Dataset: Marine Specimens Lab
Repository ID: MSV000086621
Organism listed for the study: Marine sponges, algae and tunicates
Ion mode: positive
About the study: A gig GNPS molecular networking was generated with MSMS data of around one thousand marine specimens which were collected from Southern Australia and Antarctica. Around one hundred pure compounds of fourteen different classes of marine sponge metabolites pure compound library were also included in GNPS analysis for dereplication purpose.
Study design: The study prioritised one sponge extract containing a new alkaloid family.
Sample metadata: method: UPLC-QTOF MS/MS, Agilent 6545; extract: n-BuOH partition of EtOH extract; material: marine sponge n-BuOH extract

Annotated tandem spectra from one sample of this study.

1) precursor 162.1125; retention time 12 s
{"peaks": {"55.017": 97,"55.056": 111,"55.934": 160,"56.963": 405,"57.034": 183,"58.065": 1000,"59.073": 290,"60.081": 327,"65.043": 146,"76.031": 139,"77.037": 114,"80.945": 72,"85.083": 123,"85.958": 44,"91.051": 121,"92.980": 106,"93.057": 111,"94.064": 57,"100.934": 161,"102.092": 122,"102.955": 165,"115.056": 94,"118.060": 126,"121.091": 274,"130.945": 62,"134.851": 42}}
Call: Composition C7H16NO3+; not identified further. Confidence 0.95.
Fragment ions: 55.017 C3H3O+ | 57.034 C3H5O+ | 58.065 C3H8N+ | 60.081 C3H10N+ | 94.064 C6H8N+ loss of CH8O3 | 102.092 C5H12NO+ loss of C2H4O2

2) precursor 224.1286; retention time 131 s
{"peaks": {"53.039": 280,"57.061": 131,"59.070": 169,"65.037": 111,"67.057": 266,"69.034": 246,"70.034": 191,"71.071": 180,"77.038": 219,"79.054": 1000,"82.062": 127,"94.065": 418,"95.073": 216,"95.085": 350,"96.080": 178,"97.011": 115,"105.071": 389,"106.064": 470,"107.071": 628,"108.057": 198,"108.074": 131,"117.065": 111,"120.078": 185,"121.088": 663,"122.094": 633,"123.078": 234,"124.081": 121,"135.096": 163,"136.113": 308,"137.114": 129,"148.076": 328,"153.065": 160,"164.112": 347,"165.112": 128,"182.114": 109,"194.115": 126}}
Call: Composition C12H18NO3+; not identified further. Confidence 0.99.
Fragment ions: 53.039 C4H5+ | 65.037 C5H5+ | 69.034 C4H5O+ | 77.038 C6H5+ | 79.054 C6H7+ | 94.065 C6H8N+ | 95.085 C7H11+ | 96.080 C6H10N+ | 105.071 C8H9+ | 106.064 C7H8N+ | 107.071 C4H11O3+ | 136.113 C9H14N+ loss of C3H4O3 | 148.076 C9H10NO+ loss of C3H8O2

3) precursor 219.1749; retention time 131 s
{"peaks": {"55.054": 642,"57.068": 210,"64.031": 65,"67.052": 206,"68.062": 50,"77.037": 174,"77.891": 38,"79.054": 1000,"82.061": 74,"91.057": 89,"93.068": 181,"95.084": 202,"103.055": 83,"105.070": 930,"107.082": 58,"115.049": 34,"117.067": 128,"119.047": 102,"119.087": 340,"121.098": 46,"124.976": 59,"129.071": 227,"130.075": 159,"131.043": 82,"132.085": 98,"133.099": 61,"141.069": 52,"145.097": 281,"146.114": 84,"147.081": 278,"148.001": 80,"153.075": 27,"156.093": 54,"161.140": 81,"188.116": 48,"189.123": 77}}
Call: Composition C15H23O+; not identified further. Confidence 0.99.
Fragment ions: 55.054 C4H7+ | 77.037 C6H5+ | 79.054 C6H7+ | 95.084 C7H11+ | 103.055 C8H7+ | 105.070 C8H9+ | 147.081 C10H11O+ loss of C5H12

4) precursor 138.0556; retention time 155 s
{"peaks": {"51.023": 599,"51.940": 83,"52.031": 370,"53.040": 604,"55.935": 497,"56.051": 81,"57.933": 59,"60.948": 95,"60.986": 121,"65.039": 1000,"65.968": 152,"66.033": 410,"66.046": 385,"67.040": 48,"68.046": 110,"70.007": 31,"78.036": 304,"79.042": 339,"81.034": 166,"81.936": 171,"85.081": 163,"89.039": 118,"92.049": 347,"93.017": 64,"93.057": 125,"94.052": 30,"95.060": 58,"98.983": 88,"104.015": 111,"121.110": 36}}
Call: Composition C7H8NO2+; not identified further. Likely class: Pyridines and derivatives. Confidence 1.00.
Fragment ions: 51.023 C4H3+ loss of C3H5NO2 | 53.040 C4H5+ loss of C3H3NO2 | 65.039 C5H5+ loss of C2H3NO2 | 66.033 C4H4N+ loss of C3H4O2 | 81.034 C5H5O+ loss of C2H3NO | 92.049 C6H6N+ loss of CH2O2

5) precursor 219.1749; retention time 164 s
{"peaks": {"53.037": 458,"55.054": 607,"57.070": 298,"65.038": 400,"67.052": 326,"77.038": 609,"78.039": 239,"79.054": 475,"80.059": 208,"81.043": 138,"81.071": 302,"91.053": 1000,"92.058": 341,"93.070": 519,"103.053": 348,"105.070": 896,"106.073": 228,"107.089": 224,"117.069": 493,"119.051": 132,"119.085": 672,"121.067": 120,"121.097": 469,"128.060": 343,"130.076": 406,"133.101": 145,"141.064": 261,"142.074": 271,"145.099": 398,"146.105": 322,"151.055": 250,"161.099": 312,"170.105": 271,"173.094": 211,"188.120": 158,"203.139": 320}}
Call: Composition C15H23O+; not identified further. Confidence 0.98.
Fragment ions: 53.037 C4H5+ | 55.054 C4H7+ | 57.070 C4H9+ | 65.038 C5H5+ | 77.038 C6H5+ | 79.054 C6H7+ | 81.071 C6H9+ | 91.053 C7H7+ | 93.070 C7H9+ | 103.053 C8H7+ | 105.070 C8H9+ | 117.069 C9H9+ | 119.085 C9H11+ | 133.101 C10H13+ loss of C5H10O

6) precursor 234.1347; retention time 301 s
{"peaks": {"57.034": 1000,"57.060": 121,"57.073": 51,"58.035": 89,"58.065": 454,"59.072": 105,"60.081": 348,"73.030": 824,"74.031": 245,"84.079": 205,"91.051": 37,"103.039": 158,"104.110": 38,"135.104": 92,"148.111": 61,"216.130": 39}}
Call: Composition C10H20NO5+; not identified further. Confidence 1.00.
Possible structures (probability): 0.09 C[N+](C)(C)CCOC(=O)C(O)CCC(=O)O as [M]+ (in silico) | 0.06 Hydroxypropionylcarnitine, C[N+](C)(C)CC(CC(=O)[O-])OC(=O)CCO as [M+H]+ | 0.85 not listed
Fragment ions: 57.034 C3H5O+ | 58.065 C3H8N+ | 60.081 C3H10N+ | 84.079 C5H10N+ | 103.039 C4H7O3+

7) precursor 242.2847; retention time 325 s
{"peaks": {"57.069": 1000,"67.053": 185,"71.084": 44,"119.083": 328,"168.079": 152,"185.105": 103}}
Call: Composition C16H36N+; not identified further. Confidence 0.91.
Fragment ions: 57.069 C4H9+ | 71.084 C5H11+

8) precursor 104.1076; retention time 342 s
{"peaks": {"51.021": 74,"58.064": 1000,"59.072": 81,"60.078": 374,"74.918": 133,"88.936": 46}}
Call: Composition C5H14NO+; not identified further. Likely class: Organonitrogen compounds. Confidence 1.00.
Fragment ions: 58.064 C3H8N+ loss of C2H6O

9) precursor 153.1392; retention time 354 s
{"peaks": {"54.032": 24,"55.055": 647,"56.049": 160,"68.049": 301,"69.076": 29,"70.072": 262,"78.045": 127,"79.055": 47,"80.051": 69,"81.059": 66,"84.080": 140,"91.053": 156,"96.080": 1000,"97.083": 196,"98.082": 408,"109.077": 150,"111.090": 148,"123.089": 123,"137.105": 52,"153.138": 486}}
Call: Composition C9H17N2+; not identified further. Confidence 0.92.
Fragment ions: 55.055 C4H7+ loss of C5H10N2 | 56.049 C3H6N+ loss of C6H11N | 68.049 C4H6N+ loss of C5H11N | 79.055 C6H7+ loss of C3H10N2 | 84.080 C5H10N+ loss of C4H7N | 96.080 C6H10N+ loss of C3H7N | 109.077 C6H9N2+ loss of C3H8 | 153.138 C9H17N2+ precursor
